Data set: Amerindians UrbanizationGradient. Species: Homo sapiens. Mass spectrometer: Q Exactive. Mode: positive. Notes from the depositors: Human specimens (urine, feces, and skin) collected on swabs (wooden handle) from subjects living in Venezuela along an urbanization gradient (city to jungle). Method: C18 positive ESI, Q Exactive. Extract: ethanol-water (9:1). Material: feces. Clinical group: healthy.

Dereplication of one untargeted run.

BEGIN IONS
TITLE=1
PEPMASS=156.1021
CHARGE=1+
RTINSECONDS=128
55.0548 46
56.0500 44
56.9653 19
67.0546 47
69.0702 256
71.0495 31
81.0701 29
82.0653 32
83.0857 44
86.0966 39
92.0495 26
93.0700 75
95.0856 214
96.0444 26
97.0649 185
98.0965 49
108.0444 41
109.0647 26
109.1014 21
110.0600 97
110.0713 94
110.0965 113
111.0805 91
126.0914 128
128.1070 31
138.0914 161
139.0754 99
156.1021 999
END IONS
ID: Composition C8H14NO2+; not identified further.
Peak assignments: 55.0548 = C4H7+ (loss of C4H7NO2) | 56.0500 = C3H6N+ (loss of C5H8O2) | 67.0546 = C5H7+ (loss of C3H7NO2) | 69.0702 = C5H9+ (loss of C3H5NO2) | 71.0495 = C4H7O+ (loss of C4H7NO) | 81.0701 = C6H9+ (loss of C2H5NO2) | 82.0653 = C5H8N+ (loss of C3H6O2) | 83.0857 = C6H11+ (loss of C2H3NO2) | 86.0966 = C5H12N+ (loss of C3H2O2) | 92.0495 = C6H6N+ (loss of C2H8O2) | 93.0700 = C7H9+ (loss of CH5NO2) | 95.0856 = C7H11+ (loss of CH3NO2) | 96.0444 = C5H6NO+ (loss of C3H8O) | 97.0649 = C6H9O+ (loss of C2H5NO) | 98.0965 = C6H12N+ (loss of C2H2O2) | 108.0444 = C6H6NO+ (loss of C2H8O) | 109.0647 = C7H9O+ (loss of CH5NO) | 110.0600 = C6H8NO+ (loss of C2H6O) | 110.0965 = C7H12N+ (loss of CH2O2) | 111.0805 = C7H11O+ (loss of CH3NO) | 126.0914 = C7H12NO+ (loss of CH2O) | 128.1070 = C7H14NO+ (loss of CO) | 138.0914 = C8H12NO+ (loss of H2O) | 139.0754 = C8H11O2+ (loss of NH3) | 156.1021 = precursor

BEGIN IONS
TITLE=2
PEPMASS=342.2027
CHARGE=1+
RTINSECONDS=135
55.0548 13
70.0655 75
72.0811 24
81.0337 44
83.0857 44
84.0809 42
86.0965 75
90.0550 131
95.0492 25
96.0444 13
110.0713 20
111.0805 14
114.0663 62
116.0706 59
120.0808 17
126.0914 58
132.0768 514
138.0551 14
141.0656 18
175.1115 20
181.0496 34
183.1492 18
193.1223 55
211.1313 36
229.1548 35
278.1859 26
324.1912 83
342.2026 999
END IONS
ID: Ion C16H28N3O5+, likely [M+H]+ of C16H27N3O5; structure open.
Peak assignments: 70.0655 = C4H8N+ | 72.0811 = C4H10N+ | 81.0337 = C5H5O+ | 83.0857 = C6H11+ | 84.0809 = C5H10N+ | 86.0965 = C5H12N+ | 90.0550 = C3H8NO2+ | 95.0492 = C6H7O+ | 114.0663 = C4H8N3O+ | 116.0706 = C5H10NO2+ | 126.0914 = C7H12NO+ | 132.0768 = C4H10N3O2+ | 181.0496 = C9H9O4+ (loss of C7H19N3O) | 193.1223 = C12H17O2+ (loss of C4H11N3O3) | 229.1548 = C11H21N2O3+ (loss of C5H7NO2) | 278.1859 = C15H24N3O2+ (loss of CH2O2 + H2O) | 324.1912 = C16H26N3O4+ (loss of H2O) | 342.2026 = precursor

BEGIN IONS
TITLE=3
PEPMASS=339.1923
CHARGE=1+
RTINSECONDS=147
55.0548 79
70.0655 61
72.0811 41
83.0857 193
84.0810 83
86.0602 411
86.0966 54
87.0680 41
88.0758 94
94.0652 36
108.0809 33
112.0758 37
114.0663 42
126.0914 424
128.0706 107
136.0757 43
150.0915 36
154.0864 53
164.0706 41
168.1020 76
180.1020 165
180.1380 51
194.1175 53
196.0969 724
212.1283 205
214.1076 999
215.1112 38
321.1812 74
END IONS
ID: Formula only (level 4): C17H26N2O5, [M+H]+.
Peak assignments: 55.0548 = C4H7+ | 70.0655 = C4H8N+ | 72.0811 = C4H10N+ | 83.0857 = C6H11+ | 84.0810 = C5H10N+ | 86.0602 = C4H8NO+ | 86.0966 = C5H12N+ | 88.0758 = C4H10NO+ | 126.0914 = C7H12NO+ | 128.0706 = C6H10NO2+ | 136.0757 = C8H10NO+ | 154.0864 = C8H12NO2+ (loss of C9H15NO3) | 164.0706 = C9H10NO2+ (loss of C8H17NO3) | 168.1020 = C9H14NO2+ (loss of C8H13NO3) | 180.1020 = C10H14NO2+ (loss of C7H13NO3) | 180.1380 = C11H18NO+ (loss of C6H9NO4) | 194.1175 = C11H16NO2+ (loss of C6H11NO3) | 196.0969 = C10H14NO3+ (loss of C7H13NO2) | 212.1283 = C11H18NO3+ (loss of C6H9NO2) | 214.1076 = C10H16NO4+ (loss of C7H11NO) | 321.1812 = C17H25N2O4+ (loss of H2O)

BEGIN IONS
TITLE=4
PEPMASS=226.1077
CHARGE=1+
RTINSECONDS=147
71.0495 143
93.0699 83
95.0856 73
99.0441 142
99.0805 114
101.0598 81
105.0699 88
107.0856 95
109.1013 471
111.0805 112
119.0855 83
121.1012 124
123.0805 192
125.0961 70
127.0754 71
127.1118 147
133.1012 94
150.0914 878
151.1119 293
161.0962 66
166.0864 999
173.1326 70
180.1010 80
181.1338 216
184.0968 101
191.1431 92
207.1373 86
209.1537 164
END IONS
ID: Ion C11H16NO4+, likely [M+H]+ of C11H15NO4; structure open.
Peak assignments: 71.0495 = C4H7O+ (loss of C7H9NO3) | 93.0699 = C7H9+ (loss of C4H7NO4) | 95.0856 = C7H11+ (loss of C4H5NO4) | 99.0441 = C5H7O2+ (loss of C6H9NO2) | 99.0805 = C6H11O+ (loss of C5H5NO3) | 101.0598 = C5H9O2+ (loss of C6H7NO2) | 105.0699 = C8H9+ (loss of C3H7NO4) | 107.0856 = C8H11+ (loss of C3H5NO4) | 109.1013 = C8H13+ (loss of C3H3NO4) | 111.0805 = C7H11O+ (loss of C4H5NO3) | 119.0855 = C9H11+ (loss of C2H5NO4) | 123.0805 = C8H11O+ (loss of C3H5NO3) | 125.0961 = C8H13O+ (loss of C3H3NO3) | 127.0754 = C7H11O2+ (loss of C4H5NO2) | 127.1118 = C8H15O+ (loss of C3HNO3) | 150.0914 = C9H12NO+ (loss of C2H4O3) | 151.1119 = C10H15O+ (loss of CHNO3) | 166.0864 = C9H12NO2+ (loss of C2H4O2) | 180.1010 = C10H14NO2+ (loss of CH2O2) | 184.0968 = C9H14NO3+ (loss of C2H2O)

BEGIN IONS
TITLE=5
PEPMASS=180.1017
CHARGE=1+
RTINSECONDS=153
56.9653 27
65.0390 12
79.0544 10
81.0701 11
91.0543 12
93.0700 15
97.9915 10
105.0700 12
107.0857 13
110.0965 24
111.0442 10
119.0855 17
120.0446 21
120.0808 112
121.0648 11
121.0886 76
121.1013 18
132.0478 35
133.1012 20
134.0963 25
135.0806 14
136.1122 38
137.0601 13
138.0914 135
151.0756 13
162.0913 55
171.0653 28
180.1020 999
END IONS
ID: Composition C10H14NO2+; not identified further.
Peak assignments: 65.0390 = C5H5+ (loss of C5H9NO2) | 79.0544 = C6H7+ (loss of C4H7NO2) | 81.0701 = C6H9+ (loss of C4H5NO2) | 91.0543 = C7H7+ (loss of C3H7NO2) | 93.0700 = C7H9+ (loss of C3H5NO2) | 105.0700 = C8H9+ (loss of C2H5NO2) | 107.0857 = C8H11+ (loss of C2H3NO2) | 110.0965 = C7H12N+ (loss of C3H2O2) | 111.0442 = C6H7O2+ (loss of C4H7N) | 119.0855 = C9H11+ (loss of CH3NO2) | 120.0446 = C7H6NO+ (loss of C3H8O) | 120.0808 = C8H10N+ (loss of C2H4O2) | 121.0648 = C8H9O+ (loss of C2H5NO) | 134.0963 = C9H12N+ (loss of CH2O2) | 135.0806 = C9H11O+ (loss of CH3NO) | 136.1122 = C9H14N+ (loss of CO2) | 137.0601 = C8H9O2+ (loss of C2H5N) | 138.0914 = C8H12NO+ (loss of C2H2O) | 151.0756 = C9H11O2+ (loss of CH3N) | 162.0913 = C10H12NO+ (loss of H2O) | 180.1020 = precursor

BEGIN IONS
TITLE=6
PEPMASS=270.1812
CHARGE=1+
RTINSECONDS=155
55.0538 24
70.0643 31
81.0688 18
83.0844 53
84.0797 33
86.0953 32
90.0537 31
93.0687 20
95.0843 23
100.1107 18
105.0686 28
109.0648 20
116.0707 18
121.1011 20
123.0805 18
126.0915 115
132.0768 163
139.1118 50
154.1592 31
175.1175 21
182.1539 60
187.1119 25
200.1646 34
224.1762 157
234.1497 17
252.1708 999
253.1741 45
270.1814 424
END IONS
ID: Composition C13H24N3O3+; not identified further.
Peak assignments: 126.0915 = C7H12NO+ (loss of C6H12N2O2) | 132.0768 = C4H10N3O2+ (loss of C9H14O) | 139.1118 = C9H15O+ (loss of C4H9N3O2) | 182.1539 = C11H20NO+ (loss of C2H4N2O2) | 224.1762 = C12H22N3O+ (loss of CH2O2) | 252.1708 = C13H22N3O2+ (loss of H2O) | 270.1814 = precursor

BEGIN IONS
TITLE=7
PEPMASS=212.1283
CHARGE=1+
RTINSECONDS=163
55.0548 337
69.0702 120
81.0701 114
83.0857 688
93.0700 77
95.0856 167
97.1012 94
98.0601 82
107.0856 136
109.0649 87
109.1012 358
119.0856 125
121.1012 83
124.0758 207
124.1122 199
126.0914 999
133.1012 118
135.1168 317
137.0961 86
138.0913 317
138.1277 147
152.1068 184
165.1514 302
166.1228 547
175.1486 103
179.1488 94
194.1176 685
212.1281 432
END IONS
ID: Composition C11H18NO3+; not identified further.
Peak assignments: 55.0548 = C4H7+ (loss of C7H11NO3) | 69.0702 = C5H9+ (loss of C6H9NO3) | 81.0701 = C6H9+ (loss of C5H9NO3) | 83.0857 = C6H11+ (loss of C5H7NO3) | 93.0700 = C7H9+ (loss of C4H9NO3) | 95.0856 = C7H11+ (loss of C4H7NO3) | 97.1012 = C7H13+ (loss of C4H5NO3) | 98.0601 = C5H8NO+ (loss of C6H10O2) | 107.0856 = C8H11+ (loss of C3H7NO3) | 109.0649 = C7H9O+ (loss of C4H9NO2) | 109.1012 = C8H13+ (loss of C3H5NO3) | 119.0856 = C9H11+ (loss of C2H7NO3) | 124.0758 = C7H10NO+ (loss of C4H8O2) | 124.1122 = C8H14N+ (loss of C3H4O3) | 126.0914 = C7H12NO+ (loss of C4H6O2) | 135.1168 = C10H15+ (loss of CH3NO3) | 137.0961 = C9H13O+ (loss of C2H5NO2) | 138.0913 = C8H12NO+ (loss of C3H6O2) | 138.1277 = C9H16N+ (loss of C2H2O3) | 152.1068 = C9H14NO+ (loss of C2H4O2) | 166.1228 = C10H16NO+ (loss of CH2O2) | 194.1176 = C11H16NO2+ (loss of H2O) | 212.1281 = precursor

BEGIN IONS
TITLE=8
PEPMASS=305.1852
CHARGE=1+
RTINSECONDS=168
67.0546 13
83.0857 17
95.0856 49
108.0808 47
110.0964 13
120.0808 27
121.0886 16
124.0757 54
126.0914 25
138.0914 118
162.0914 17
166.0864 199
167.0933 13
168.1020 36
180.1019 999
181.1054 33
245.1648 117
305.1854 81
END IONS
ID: Composition C17H25N2O3+; not identified further.
Peak assignments: 95.0856 = C7H11+ | 108.0808 = C7H10N+ (loss of C10H15NO3) | 124.0757 = C7H10NO+ (loss of C10H15NO2) | 138.0914 = C8H12NO+ (loss of C9H13NO2) | 166.0864 = C9H12NO2+ (loss of C8H13NO) | 180.1019 = C10H14NO2+ (loss of C7H11NO) | 245.1648 = C15H21N2O+ (loss of C2H4O2) | 305.1854 = precursor

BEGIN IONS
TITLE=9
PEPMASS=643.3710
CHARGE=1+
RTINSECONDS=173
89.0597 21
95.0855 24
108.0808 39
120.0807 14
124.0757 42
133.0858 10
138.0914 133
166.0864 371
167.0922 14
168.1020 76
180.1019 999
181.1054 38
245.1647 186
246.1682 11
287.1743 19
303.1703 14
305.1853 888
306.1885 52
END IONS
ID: No confident match or formula.

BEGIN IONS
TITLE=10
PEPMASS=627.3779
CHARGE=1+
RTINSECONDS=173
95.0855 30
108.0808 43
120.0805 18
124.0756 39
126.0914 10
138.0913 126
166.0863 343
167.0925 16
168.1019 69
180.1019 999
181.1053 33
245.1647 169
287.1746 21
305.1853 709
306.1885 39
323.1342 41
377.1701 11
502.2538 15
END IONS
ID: Not annotated.

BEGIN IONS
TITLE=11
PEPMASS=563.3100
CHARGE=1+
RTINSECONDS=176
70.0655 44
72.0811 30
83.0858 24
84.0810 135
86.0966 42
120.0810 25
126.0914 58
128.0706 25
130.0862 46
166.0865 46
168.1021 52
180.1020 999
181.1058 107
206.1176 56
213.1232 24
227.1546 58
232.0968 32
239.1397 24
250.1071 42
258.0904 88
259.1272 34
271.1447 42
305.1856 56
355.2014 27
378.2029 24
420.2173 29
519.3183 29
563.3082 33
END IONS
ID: No annotation.

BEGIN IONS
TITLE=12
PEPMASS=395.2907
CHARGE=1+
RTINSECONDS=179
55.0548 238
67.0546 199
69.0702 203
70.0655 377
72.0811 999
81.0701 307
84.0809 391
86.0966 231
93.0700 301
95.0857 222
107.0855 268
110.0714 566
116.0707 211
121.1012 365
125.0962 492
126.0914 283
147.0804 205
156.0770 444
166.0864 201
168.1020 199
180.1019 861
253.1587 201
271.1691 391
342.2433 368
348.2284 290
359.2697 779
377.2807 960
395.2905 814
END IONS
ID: Ion C22H39N2O4+, likely [M+H]+ of C22H38N2O4; structure open.
Peak assignments: 55.0548 = C4H7+ | 67.0546 = C5H7+ | 69.0702 = C5H9+ | 70.0655 = C4H8N+ | 72.0811 = C4H10N+ | 81.0701 = C6H9+ | 84.0809 = C5H10N+ | 86.0966 = C5H12N+ | 93.0700 = C7H9+ | 95.0857 = C7H11+ | 107.0855 = C8H11+ | 116.0707 = C5H10NO2+ | 125.0962 = C8H13O+ | 126.0914 = C7H12NO+ | 147.0804 = C10H11O+ | 166.0864 = C9H12NO2+ | 168.1020 = C9H14NO2+ | 180.1019 = C10H14NO2+ | 342.2433 = C22H32NO2+ (loss of 2 H2O + NH3) | 348.2284 = C21H32O4+• | 359.2697 = C22H35N2O2+ (loss of 2 H2O) | 377.2807 = C22H37N2O3+ (loss of H2O) | 395.2905 = precursor
